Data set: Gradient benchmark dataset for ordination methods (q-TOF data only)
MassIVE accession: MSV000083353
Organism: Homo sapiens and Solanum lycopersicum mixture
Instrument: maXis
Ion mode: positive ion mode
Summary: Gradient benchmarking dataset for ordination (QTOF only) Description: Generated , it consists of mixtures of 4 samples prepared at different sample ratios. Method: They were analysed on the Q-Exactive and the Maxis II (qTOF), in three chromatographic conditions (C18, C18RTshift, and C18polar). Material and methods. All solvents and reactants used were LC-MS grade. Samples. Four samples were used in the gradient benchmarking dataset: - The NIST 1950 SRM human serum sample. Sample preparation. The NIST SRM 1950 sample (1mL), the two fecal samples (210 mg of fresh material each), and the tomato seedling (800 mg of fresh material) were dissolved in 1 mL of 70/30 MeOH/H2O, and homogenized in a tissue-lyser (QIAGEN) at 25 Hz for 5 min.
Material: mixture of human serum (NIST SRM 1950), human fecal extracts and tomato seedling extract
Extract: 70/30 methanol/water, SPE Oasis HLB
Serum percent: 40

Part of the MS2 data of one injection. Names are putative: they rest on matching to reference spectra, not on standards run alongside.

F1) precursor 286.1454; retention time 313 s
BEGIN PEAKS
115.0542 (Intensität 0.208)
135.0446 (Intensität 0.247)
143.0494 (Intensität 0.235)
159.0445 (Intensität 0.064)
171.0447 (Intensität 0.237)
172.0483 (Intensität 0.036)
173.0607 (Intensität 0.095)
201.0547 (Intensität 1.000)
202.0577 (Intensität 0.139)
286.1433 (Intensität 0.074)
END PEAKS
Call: Fragments: 201.0547 C12H9O3+, 171.0447 C11H7O2+, 143.0494 C10H7O+, 135.0446 C8H7O2+. Putatively Piperine (C17H19NO3, [M+H]+): O=C(C=CC=Cc1ccc2c(c1)OCO2)N1CCCCC1

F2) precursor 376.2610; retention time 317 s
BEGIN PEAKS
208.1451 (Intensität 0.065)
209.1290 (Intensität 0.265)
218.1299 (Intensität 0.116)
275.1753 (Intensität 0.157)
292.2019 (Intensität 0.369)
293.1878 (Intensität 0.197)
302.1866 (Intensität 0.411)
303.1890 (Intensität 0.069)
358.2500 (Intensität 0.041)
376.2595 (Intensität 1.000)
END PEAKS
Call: Fragment formulas: 302.1866 C17H24N3O2+, 293.1878 C16H25N2O3+, 292.2019 C16H26N3O2+, 275.1753 C16H23N2O2+, 218.1299 C12H16N3O+, 209.1290 C11H17N2O2+. The ion is C21H34N3O3+. (p = 0.94)

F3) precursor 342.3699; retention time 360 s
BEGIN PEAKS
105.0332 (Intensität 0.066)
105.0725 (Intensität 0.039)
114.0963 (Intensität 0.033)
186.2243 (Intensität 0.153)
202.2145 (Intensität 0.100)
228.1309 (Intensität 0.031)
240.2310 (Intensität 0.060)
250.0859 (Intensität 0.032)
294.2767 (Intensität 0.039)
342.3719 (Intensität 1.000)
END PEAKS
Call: No confident match or formula.

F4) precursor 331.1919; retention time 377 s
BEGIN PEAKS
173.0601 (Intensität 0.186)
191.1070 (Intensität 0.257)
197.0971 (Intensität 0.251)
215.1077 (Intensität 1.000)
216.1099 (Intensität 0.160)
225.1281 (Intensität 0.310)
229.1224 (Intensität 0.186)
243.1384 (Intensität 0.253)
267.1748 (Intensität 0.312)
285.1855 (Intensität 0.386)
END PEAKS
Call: Assigned ions: 285.1855 C19H25O2+, 267.1748 C19H23O+, 225.1281 C16H17O+, 215.1077 C14H15O2+. C20H26O4, seen as [M+H]+. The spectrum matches carnosol, CC(C)c1cc2c(c(O)c1O)C13CCCC(C)(C)C1CC2OC3=O (MSI level 2). No standard was run, so an isomer is possible.

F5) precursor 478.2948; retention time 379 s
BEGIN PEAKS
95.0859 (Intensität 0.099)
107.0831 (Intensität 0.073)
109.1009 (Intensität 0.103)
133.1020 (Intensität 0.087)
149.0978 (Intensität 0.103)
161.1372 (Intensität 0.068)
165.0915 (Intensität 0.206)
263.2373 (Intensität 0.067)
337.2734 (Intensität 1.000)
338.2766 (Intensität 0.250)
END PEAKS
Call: Fragments: 337.2734 C21H37O3+, 165.0915 C10H13O2+. [M+H]+ of LPE 18:2, C23H44NO7P (rule-based lipid annotation).

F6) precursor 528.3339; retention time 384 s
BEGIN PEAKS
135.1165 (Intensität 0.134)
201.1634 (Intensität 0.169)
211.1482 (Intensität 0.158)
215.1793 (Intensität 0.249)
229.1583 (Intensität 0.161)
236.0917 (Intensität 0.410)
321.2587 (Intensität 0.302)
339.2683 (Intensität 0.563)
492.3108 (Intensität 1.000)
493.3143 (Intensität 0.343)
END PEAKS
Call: Ion C31H46NO6+, likely [M+H]+ of C31H45NO6; structure open. (p = 0.98).
Structure candidates for C31H45NO6 [M+H]+, most likely first: CC(CCC(=O)Nc1ccc(O)c(C(=O)O)c1)C1CCC2C3CCC4CC(O)CCC4(C)C3CC(O)C12C (in silico) 0.18; CC(CCC(=O)Nc1ccc(O)c(C(=O)O)c1)C1CCC2C3C(O)CC4CC(O)CCC4(C)C3CCC12C 0.06; not listed 0.76

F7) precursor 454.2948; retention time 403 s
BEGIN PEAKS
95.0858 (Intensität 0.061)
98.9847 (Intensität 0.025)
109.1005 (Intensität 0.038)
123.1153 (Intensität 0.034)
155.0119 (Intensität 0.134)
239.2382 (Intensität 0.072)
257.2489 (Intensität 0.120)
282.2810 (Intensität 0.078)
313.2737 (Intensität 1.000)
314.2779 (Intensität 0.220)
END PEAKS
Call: Lipid: LPE 16:0 (C21H44NO7P, [M+H]+).

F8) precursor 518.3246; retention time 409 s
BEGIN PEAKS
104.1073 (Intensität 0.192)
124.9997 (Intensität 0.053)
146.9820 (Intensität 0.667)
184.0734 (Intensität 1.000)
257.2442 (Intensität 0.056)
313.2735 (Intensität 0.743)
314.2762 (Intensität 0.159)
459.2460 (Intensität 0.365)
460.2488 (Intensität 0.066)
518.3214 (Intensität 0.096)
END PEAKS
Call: The ion is C24H50NNaO7P+. Likely class: Glycerophospholipids. (p = 1.00)

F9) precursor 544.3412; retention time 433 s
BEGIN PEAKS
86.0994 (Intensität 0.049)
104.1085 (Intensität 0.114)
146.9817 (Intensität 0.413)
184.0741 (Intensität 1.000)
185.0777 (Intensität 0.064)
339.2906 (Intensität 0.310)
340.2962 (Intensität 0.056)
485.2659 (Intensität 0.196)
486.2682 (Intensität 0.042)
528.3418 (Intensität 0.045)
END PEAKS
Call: Peaks explained: 485.2659 C23H43NaO7P+, 339.2906 C21H39O3+, 146.9817 C2H5NaO4P+. The ion is C26H52NNaO7P+. (p = 0.95)

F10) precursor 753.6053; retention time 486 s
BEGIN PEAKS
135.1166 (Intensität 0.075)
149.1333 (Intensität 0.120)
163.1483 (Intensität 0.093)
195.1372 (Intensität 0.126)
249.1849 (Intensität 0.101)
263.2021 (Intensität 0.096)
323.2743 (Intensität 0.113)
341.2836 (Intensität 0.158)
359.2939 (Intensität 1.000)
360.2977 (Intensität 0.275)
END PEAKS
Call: The ion is C48H81O6+. (p = 1.00)

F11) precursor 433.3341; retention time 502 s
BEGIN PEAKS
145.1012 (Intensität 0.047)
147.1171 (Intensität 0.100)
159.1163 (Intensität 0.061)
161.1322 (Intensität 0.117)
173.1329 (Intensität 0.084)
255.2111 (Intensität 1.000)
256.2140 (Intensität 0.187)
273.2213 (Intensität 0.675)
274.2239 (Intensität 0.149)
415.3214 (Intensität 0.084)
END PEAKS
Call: The ion is C27H45O4+. (p = 1.00)

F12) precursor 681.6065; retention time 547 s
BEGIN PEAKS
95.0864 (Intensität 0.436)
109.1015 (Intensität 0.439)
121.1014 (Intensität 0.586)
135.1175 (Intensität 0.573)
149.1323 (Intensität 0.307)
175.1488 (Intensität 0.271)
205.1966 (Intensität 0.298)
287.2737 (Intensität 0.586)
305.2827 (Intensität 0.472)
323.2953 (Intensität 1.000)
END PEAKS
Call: The ion is C42H81O6+. (p = 0.98)

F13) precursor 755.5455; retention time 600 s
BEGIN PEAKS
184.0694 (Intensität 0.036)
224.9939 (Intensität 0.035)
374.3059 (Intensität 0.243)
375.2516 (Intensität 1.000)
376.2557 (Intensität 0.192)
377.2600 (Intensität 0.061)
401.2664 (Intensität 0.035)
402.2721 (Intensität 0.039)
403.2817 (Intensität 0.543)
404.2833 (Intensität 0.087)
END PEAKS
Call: No confident match or formula.

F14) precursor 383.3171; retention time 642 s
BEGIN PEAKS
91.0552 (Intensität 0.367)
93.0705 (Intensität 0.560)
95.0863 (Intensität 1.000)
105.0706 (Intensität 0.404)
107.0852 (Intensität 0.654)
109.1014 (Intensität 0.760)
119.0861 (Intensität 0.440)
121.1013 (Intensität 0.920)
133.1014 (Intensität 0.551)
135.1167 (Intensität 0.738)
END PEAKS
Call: Ion C23H43O4+, likely [M+H]+ of C23H42O4; structure open. (p = 0.96)

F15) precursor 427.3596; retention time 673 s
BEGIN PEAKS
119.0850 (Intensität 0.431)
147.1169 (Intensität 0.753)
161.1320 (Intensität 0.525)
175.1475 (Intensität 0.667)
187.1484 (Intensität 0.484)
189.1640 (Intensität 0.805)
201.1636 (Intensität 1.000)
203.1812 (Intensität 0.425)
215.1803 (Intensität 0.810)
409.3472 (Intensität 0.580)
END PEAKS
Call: The ion is C29H47O2+. (p = 1.00)

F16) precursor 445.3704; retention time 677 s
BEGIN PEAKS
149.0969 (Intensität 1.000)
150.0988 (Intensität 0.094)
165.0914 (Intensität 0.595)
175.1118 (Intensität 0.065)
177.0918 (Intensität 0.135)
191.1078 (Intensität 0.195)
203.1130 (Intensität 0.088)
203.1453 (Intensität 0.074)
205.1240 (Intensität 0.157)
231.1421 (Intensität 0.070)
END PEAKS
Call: Fragments: 165.0914 C10H13O2+, 149.0969 C10H13O+. The ion is C29H49O3+. (p = 0.95)

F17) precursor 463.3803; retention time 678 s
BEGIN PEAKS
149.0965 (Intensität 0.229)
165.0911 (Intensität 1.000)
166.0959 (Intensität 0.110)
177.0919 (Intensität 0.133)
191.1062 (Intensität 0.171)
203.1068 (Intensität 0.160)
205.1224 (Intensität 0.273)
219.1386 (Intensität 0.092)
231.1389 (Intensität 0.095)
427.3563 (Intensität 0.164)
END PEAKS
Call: Ion C29H51O4+, likely [M+H]+ of C29H50O4; structure open. (p = 0.97).
Structure candidates for C29H50O4 [M+H]+, most likely first: Cc1c(C)c2c(c(C)c1O)CCC(C)(CCCC(C)CCCC(C)(O)CCCC(C)(C)O)O2 0.22; Cc1c(C)c2c(c(C)c1O)CCC(C)(CCCC(C)CC(O)CC(C)CCCC(C)(C)O)O2 0.05; CC1=C(C)C(=O)C(CCC(C)(O)CCCC(C)CCCC(C)CCCC(C)CO)=C(C)C1=O 0.04; not listed 0.69

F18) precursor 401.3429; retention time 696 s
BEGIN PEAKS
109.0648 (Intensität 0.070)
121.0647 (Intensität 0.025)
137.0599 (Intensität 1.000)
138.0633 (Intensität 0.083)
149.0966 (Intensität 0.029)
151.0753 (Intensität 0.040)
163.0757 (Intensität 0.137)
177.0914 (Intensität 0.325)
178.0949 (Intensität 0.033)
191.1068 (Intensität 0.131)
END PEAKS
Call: The ion is C27H45O2+. Likely class: Prenol lipids. (p = 0.99)

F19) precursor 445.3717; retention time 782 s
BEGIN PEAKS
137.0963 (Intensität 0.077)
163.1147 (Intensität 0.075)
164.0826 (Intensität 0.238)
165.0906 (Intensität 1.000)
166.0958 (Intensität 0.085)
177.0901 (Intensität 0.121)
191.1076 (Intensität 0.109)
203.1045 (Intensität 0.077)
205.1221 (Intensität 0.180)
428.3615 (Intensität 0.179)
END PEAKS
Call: The ion is C29H49O3+. Likely class: Prenol lipids. (p = 1.00).
Structure candidates for C29H48O3 [M+H]+, most likely first: Cc1c(C)c2c(c(C)c1O)CC(=O)C(C)(CCCC(C)CCCC(C)CCCC(C)C)O2 0.07; Cc1c(C)c2c(c(C)c1O)CCC(C)(CCCC(C)CCCC(C)CCCC(C)C=O)O2 (in silico) 0.05; not listed 0.88

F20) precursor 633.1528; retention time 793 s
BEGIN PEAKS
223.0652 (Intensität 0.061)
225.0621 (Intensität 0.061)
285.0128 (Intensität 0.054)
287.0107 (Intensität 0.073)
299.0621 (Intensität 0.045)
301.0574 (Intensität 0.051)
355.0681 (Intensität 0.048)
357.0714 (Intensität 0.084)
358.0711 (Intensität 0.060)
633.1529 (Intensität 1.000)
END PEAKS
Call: No annotation.

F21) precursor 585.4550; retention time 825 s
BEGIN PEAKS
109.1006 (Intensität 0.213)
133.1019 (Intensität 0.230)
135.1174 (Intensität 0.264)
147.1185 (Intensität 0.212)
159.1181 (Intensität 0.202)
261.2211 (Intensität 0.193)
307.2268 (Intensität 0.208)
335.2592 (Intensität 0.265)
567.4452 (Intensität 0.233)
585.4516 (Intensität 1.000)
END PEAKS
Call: Tentative composition C37H61O5+.

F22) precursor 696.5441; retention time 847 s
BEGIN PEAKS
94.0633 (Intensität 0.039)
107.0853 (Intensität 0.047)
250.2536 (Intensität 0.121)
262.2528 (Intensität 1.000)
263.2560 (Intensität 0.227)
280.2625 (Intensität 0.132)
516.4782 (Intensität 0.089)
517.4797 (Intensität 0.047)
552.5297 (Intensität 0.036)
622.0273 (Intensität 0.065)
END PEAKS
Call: Main product ions: 280.2625 C18H34NO+, 262.2528 C18H32N+, 250.2536 C17H32N+. Ion C40H74NO8+, likely [M+H]+ of C40H73NO8; structure open. (p = 0.95)

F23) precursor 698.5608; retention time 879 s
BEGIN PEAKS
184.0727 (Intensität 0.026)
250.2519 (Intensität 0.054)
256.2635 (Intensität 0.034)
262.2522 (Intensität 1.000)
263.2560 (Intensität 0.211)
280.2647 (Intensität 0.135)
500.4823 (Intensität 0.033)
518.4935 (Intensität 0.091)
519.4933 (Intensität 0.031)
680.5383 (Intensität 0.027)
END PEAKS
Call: Ion C40H76NO8+, likely [M+H]+ of C40H75NO8; structure open. (p = 0.99)

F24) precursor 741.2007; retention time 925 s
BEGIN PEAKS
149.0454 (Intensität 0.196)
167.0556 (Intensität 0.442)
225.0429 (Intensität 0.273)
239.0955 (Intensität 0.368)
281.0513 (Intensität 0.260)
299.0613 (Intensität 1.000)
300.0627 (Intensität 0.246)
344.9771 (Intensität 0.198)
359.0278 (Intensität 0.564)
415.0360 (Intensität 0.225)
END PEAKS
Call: Unknown.

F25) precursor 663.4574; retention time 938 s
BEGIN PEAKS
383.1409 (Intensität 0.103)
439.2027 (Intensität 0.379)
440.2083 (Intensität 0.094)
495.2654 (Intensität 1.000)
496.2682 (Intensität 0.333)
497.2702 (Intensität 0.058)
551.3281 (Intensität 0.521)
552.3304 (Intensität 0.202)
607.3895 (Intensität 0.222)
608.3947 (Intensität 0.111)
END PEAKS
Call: Assigned ions: 607.3895 C38H56O4P+, 551.3281 C34H48O4P+, 495.2654 C30H40O4P+, 439.2027 C26H32O4P+, 383.1409 C22H24O4P+. Putatively Tris(2,4-di-tert-butylphenyl)phosphate (C42H63O4P, [M+H]+): CC(C)(C)c1ccc(OP(=O)(Oc2ccc(C(C)(C)C)cc2C(C)(C)C)Oc2ccc(C(C)(C)C)cc2C(C)(C)C)c(C(C)(C)C)c1

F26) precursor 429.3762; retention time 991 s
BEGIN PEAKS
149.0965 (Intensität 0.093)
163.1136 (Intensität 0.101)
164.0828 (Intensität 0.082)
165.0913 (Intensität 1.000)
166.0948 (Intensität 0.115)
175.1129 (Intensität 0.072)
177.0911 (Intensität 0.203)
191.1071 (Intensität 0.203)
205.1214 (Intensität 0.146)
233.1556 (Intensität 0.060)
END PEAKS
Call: Fragments: 191.1071 C12H15O2+, 177.0911 C11H13O2+, 165.0913 C10H13O2+. The ion is C29H49O2+. (p = 0.98).
Structure candidates for C29H48O2 [M+H]+, most likely first: Cc1c(C)c2c(c(C)c1O)CCC(C)(C=CCC(C)CCCC(C)CCCC(C)C)O2 0.26; not listed 0.74
